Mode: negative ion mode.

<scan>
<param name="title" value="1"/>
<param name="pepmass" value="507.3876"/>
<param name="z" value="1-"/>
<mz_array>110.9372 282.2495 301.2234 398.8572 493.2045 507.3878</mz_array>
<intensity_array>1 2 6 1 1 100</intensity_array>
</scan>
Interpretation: Unassigned. Retention time: 419 s. Energy setting: 25.

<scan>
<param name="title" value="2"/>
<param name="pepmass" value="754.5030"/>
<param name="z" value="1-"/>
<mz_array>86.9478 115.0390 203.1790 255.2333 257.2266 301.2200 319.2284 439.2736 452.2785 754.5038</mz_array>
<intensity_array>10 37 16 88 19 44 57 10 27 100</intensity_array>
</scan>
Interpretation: Assigned ions: 452.2785 C21H43NO7P-, 319.2284 C20H31O3-, 257.2266 C19H29-, 255.2333 C16H31O2-. The ion is C41H73NO9P-. Retention time: 422 s. Energy setting: 25.

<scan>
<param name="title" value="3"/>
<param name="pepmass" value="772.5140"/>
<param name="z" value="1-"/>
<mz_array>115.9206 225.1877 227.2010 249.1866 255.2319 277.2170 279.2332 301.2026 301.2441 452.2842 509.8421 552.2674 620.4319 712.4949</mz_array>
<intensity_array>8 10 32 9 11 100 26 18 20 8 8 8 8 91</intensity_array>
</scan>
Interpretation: Fragments: 279.2332 C18H31O2-, 277.2170 C18H29O2-, 227.2010 C14H27O2-. PC 14:0_18:3, C40H74NO8P, [M+HCOO]-; phosphatidylcholine by its class-specific fragments. Chain lengths come from the fragments; sn-positions and double-bond positions are open. Retention time: 423 s. Energy setting: 25.

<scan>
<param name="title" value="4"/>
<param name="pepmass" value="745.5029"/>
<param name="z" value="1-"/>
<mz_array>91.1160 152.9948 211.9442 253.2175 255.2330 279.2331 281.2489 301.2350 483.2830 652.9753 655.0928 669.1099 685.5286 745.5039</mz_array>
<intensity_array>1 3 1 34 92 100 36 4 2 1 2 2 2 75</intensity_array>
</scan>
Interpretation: [M-H]- of PG 34:2, C40H75O10P (rule-based lipid annotation). Retention time: 426 s. Energy setting: 25.

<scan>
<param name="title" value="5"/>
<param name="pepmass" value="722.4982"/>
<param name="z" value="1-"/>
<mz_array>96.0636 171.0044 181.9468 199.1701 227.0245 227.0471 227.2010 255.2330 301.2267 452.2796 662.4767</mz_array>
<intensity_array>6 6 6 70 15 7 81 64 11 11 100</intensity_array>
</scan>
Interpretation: Fragments: 662.4767 C35H69NO8P-, 255.2330 C16H31O2-, 227.2010 C14H27O2-, 199.1701 C12H23O2-. PC 28:0, C36H72NO8P, [M+HCOO]-; phosphatidylcholine by its class-specific fragments. Retention time: 432 s. Energy setting: 25.

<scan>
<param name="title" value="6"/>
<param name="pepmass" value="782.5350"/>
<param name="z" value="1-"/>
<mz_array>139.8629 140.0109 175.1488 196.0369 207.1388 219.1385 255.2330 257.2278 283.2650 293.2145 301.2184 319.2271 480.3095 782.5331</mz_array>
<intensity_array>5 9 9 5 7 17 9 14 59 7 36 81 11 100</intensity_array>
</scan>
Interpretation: Peaks explained: 319.2271 C20H31O3-, 283.2650 C18H35O2-, 219.1385 C14H19O2-. Likely formula C43H78NO9P ([M-H]-, ion C43H77NO9P-). Class: Glycerophospholipids. Retention time: 433 s. Energy setting: 25.

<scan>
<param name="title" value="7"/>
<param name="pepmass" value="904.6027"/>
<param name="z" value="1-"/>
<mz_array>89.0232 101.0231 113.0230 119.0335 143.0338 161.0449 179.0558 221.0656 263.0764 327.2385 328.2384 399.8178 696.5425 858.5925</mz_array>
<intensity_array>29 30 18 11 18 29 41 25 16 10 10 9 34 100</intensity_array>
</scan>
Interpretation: Assigned ions: 858.5925 C46H84NO13-, 696.5425 C40H74NO8-, 179.0558 C6H11O6-. Likely formula C46H85NO13 ([M+HCOO]-, ion C47H86NO15-). Class: Sphingolipids. Retention time: 436 s. Energy setting: 25.

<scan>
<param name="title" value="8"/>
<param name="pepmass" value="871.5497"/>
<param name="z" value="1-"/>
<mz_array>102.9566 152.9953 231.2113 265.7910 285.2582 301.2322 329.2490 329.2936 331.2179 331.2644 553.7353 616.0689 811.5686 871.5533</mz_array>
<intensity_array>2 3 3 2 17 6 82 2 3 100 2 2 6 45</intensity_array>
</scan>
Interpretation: Main product ions: 331.2644 C22H35O2-, 329.2490 C22H33O2-. Head-group and chain ions give phosphatidylglycerol (or its isomer BMP): PG 22:4_22:5, C50H81O10P, [M-H]-. Chain lengths come from the fragments; sn-positions and double-bond positions are open. Retention time: 440 s. Energy setting: 25.

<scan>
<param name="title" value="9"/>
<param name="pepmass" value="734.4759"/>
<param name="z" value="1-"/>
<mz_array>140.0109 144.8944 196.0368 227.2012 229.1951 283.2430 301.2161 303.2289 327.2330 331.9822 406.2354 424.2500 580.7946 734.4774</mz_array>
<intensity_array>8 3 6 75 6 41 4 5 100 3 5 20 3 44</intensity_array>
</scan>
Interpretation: Fragments: 424.2500 C26H34NO4-, 327.2330 C22H31O2-, 283.2430 C21H31-, 229.1951 C17H25-, 227.2012 C14H27O2-, 140.0109 C2H7NO4P-. Head-group and chain ions give phosphatidylethanolamine: PE 14:0_22:6, C41H70NO8P, [M-H]-. Retention time: 442 s. Energy setting: 25.

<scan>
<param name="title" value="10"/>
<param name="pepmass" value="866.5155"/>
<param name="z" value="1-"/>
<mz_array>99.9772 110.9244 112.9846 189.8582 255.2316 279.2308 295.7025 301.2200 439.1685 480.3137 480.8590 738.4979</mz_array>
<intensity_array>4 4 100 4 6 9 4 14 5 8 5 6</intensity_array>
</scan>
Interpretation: Unassigned. Retention time: 444 s. Energy setting: 25.

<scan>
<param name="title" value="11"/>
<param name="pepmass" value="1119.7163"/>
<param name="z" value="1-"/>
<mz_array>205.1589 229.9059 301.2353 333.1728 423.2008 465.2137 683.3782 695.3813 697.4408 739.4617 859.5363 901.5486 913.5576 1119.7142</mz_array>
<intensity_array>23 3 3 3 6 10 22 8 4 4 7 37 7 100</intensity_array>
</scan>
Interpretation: Fragment formulas: 901.5486 C54H77O11-, 859.5363 C52H75O10-, 695.3813 C40H55O10-, 683.3782 C39H55O10-, 465.2137 C24H33O9-, 205.1589 C14H21O-. Likely formula C69H100O12 ([M-H]-, ion C69H99O12-). Class: Carboxylic acids and derivatives. Retention time: 449 s. Energy setting: 25.
Chance of each structure for C69H100O12 [M-H]-: CC(C)(C)c1cc(CCC(=O)OC(OC(=O)CCc2cc(C(C)(C)C)c(O)c(C(C)(C)C)c2)(OC(=O)CCc2cc(C(C)(C)C)c(O)c(C(C)(C)C)c2)OC(=O)CCc2cc(C(C)(C)C)c(O)c(C(C)(C)C)c2)cc(C(C)(C)C)c1O (0.30); CC(C)(C)c1cc(CCC(=O)OCC(COC(=O)CCc2cc(C(C)(C)C)c(O)c(C(C)(C)C)c2)(COC(=O)CCc2cc(C(C)(C)C)c(O)c(C(C)(C)C)c2)COC(=O)CCc2cc(C(C)(C)C)c(O)c(C(C)(C)C)c2)ccc1O (0.13); not listed (0.57)

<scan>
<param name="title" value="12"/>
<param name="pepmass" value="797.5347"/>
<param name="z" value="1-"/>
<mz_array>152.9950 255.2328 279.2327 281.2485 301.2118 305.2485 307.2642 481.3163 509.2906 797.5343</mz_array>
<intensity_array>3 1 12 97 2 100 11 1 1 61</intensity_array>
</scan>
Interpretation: Assigned ions: 305.2485 C20H33O2-, 281.2485 C18H33O2-, 279.2327 C18H31O2-. Fragments are those of a phosphatidylglycerol (or its isomer BMP). Mass fits PG 18:1_20:3, C44H79O10P, as [M-H]-. Retention time: 453 s. Energy setting: 25.

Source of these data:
Mass spectrometer: Thermo Q Exactive Plus Orbitrap
Method: negative mode, reversed phase C18
Run type: pooled QC
Sample: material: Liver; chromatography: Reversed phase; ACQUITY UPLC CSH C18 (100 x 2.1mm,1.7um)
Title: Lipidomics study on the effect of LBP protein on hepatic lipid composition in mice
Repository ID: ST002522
